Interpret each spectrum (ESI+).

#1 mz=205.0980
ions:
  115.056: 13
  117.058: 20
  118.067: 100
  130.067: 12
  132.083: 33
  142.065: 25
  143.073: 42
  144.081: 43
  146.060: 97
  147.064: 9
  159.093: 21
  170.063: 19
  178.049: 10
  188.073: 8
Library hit: Tryptophan; C11H12N2O2; [M+H]+; NC(Cc1c[nH]c2ccccc12)C(=O)O. Compound class: Organoheterocyclic compounds / Indoles and derivatives. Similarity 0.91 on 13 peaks. Retention 64 s.
Peaks:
m/z 188.073 C11H10NO2+ loss of NH3
m/z 170.063 C11H8NO+ loss of H2O + NH3
m/z 159.093 C10H11N2+ tryptophan immonium
m/z 146.060 C9H8NO+ loss of C2H5NO
m/z 144.081 C10H10N+ loss of CH3NO2
m/z 142.065 C10H8N+ loss of CH5NO2
m/z 132.083 C9H10N+ from *Cc1c[nH]c2ccccc12
m/z 130.067 C9H8N+ indolylmethyl (quinolinium)
m/z 118.067 C8H8N+ from *c1c[nH]c2ccccc12
m/z 115.056 C9H7+ loss of C2H6N2O2

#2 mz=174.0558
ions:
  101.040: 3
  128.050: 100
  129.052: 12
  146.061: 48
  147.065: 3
Ion formula C10H8NO2+; adduct and structure open. Likely class: Indoles and derivatives. Retention 86 s.
Candidates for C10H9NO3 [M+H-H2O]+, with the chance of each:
(2-oxo-2,3-dihydro-1H-indol-3-yl)acetic acid, O=C(O)CC1C(O)=Nc2ccccc21 (0.30)
not listed (0.70)
Peaks:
m/z 146.061 C9H8NO+ loss of CO
m/z 128.050 C9H6N+ loss of CH2O2

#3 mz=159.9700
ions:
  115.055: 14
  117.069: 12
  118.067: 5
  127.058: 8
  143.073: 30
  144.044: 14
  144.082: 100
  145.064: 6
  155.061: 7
No annotation. Retention 87 s.

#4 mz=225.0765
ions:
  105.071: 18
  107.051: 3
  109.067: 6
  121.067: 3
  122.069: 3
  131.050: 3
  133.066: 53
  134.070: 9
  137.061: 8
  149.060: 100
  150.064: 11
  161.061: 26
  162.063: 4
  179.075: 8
C11H13O5+; most likely C11H12O5 as [M+H]+. No structure assigned. Retention 153 s.
Peaks:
m/z 161.061 C10H9O2+ loss of CH2O2 + H2O
m/z 149.060 C9H9O2+ loss of C2H4O3
m/z 137.061 C8H9O2+ loss of C3H4O3
m/z 133.066 C9H9O+ loss of C2H4O4
m/z 109.067 C7H9O+ loss of C4H4O4
m/z 105.071 C8H9+ loss of C3H4O5

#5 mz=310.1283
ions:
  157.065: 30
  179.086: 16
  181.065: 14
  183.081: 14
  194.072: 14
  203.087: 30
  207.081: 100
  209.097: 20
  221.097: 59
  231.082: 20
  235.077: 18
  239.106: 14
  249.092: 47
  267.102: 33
Unassigned. Retention 170 s.

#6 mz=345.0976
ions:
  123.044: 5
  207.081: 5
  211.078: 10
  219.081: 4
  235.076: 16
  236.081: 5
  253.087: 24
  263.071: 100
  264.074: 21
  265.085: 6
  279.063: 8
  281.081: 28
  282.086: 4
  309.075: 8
C18H17O7+; most likely C18H16O7 as [M+H]+. No structure assigned. Retention 180 s.
Peaks:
m/z 309.075 C18H13O5+ loss of 2 H2O
m/z 281.081 C17H13O4+ loss of CH2O2 + H2O
m/z 265.085 C17H13O3+ loss of CH4O4
m/z 263.071 C17H11O3+ loss of CH6O4
m/z 253.087 C16H13O3+ loss of C2H4O4
m/z 235.076 C16H11O2+ loss of C2H6O5
m/z 219.081 C16H11O+ loss of C2H6O6
m/z 211.078 C14H11O2+ loss of C4H6O5
m/z 207.081 C15H11O+ loss of C3H6O6

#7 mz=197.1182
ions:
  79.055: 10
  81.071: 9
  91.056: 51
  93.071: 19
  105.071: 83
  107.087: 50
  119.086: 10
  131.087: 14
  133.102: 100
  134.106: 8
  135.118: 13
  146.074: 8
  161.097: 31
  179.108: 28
C11H16O3, seen as [M+H]+. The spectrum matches Loliolide, CC1(C)CC(O)CC2(C)OC(=O)C=C12 (MSI level 2). Class: Organoheterocyclic compounds > Benzofurans. Retention 199 s.
Peaks:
m/z 179.108 C11H15O2+ loss of H2O
m/z 161.097 C11H13O+ loss of 2 H2O
m/z 135.118 C10H15+ loss of CH2O3
m/z 133.102 C10H13+ loss of CH2O2 + H2O
m/z 131.087 C10H11+ loss of CH6O3
m/z 119.086 C9H11+ loss of C2H6O3
m/z 107.087 C8H11+ loss of C3H6O3
m/z 105.071 C8H9+ loss of C3H8O3
m/z 93.071 C7H9+ loss of C4H8O3
m/z 91.056 C7H7+ loss of C4H10O3
m/z 81.071 C6H9+ loss of C5H8O3
m/z 79.055 C6H7+ loss of C5H10O3

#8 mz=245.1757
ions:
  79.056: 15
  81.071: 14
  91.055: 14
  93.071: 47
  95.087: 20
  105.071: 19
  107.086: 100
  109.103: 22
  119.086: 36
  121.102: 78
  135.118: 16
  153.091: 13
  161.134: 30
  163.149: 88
C13H25O4+; most likely C13H24O4 as [M+H]+. No structure assigned. Likely class: Prenol lipids. Retention 199 s.
Peaks:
m/z 163.149 C12H19+ loss of CH6O4
m/z 161.134 C12H17+ loss of CH8O4
m/z 135.118 C10H15+ loss of C3H10O4
m/z 121.102 C9H13+ loss of C4H12O4
m/z 119.086 C9H11+ loss of C4H14O4
m/z 109.103 C8H13+ loss of C5H12O4
m/z 107.086 C8H11+ loss of C5H14O4
m/z 105.071 C8H9+ loss of C5H16O4
m/z 95.087 C7H11+ loss of C6H14O4
m/z 93.071 C7H9+ loss of C6H16O4
m/z 91.055 C7H7+ loss of C6H18O4
m/z 81.071 C6H9+ loss of C7H16O4
m/z 79.056 C6H7+ loss of C7H18O4

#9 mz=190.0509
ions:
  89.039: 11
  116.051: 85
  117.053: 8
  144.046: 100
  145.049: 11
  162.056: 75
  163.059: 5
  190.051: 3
Putatively Kynurenic acid (C10H7NO3, [M+H]+): O=C(O)c1cc(=O)c2ccccc2[nH]1. (Organoheterocyclic compounds / Quinolines and derivatives). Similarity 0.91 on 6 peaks. Retention 204 s.
Peaks:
m/z 190.051 precursor
m/z 162.056 C9H8NO2+ loss of CO
m/z 144.046 C9H6NO+ loss of CH2O2
m/z 116.051 C8H6N+ loss of C2H2O3
m/z 89.039 C7H5+ loss of C3H3NO3

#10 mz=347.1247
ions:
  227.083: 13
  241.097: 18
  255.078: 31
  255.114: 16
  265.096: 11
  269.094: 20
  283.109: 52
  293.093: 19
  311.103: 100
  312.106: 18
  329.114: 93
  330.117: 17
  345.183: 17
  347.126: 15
C17H19N2O6+; most likely C17H18N2O6 as [M+H]+. No structure assigned. Retention 209 s.
Peaks:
m/z 347.126 precursor
m/z 329.114 C17H17N2O5+ loss of H2O
m/z 311.103 C17H15N2O4+ loss of 2 H2O
m/z 293.093 C17H13N2O3+ loss of 3 H2O
m/z 283.109 C16H15N2O3+ loss of CH2O2 + H2O
m/z 269.094 C15H13N2O3+ loss of C2H6O3
m/z 255.114 C15H15N2O2+ loss of C2H4O4
m/z 255.078 C14H11N2O3+ loss of C3H8O3
m/z 241.097 C14H13N2O2+ loss of C3H6O4
m/z 227.083 C13H11N2O2+ loss of C4H8O4

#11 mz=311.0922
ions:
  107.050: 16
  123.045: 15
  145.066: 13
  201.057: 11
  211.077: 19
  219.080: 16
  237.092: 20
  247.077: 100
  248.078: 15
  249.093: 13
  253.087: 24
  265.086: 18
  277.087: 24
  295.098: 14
Ion formula C18H15O5+; adduct and structure open. Retention 210 s.
Peaks:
m/z 265.086 C17H13O3+ loss of CH2O2
m/z 253.087 C16H13O3+ loss of C2H2O2
m/z 249.093 C17H13O2+ loss of CH2O3
m/z 247.077 C17H11O2+ loss of CH2O2 + H2O
m/z 237.092 C16H13O2+ loss of C2H2O3
m/z 219.080 C16H11O+ loss of C2H4O4
m/z 211.077 C14H11O2+ loss of C4H4O3
m/z 201.057 C12H9O3+ loss of C6H6O2
m/z 145.066 C10H9O+ loss of C8H6O4
m/z 107.050 C7H7O+

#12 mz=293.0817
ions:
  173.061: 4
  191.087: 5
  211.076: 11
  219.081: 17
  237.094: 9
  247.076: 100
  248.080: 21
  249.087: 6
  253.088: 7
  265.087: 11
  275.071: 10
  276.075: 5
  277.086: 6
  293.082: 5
Ion formula C18H13O4+; adduct and structure open. Retention 212 s.
Peaks:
m/z 293.082 precursor
m/z 275.071 C18H11O3+ loss of H2O
m/z 265.087 C17H13O3+ loss of CO
m/z 247.076 C17H11O2+ loss of CH2O2
m/z 237.094 C16H13O2+ loss of C2O2
m/z 219.081 C16H11O+ loss of C2H2O3
m/z 211.076 C14H11O2+ loss of C4H2O2
m/z 191.087 C15H11+ loss of C3H2O4
m/z 173.061 C11H9O2+ loss of C7H4O2

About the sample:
Source: Ceratotherium simum simum
MS platform: maXis
Study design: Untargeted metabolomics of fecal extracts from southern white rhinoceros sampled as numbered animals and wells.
Material: feces
Extract: methanol
Method: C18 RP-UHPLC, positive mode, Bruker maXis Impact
Data set: SD Zoo - TheWilds - Maxis
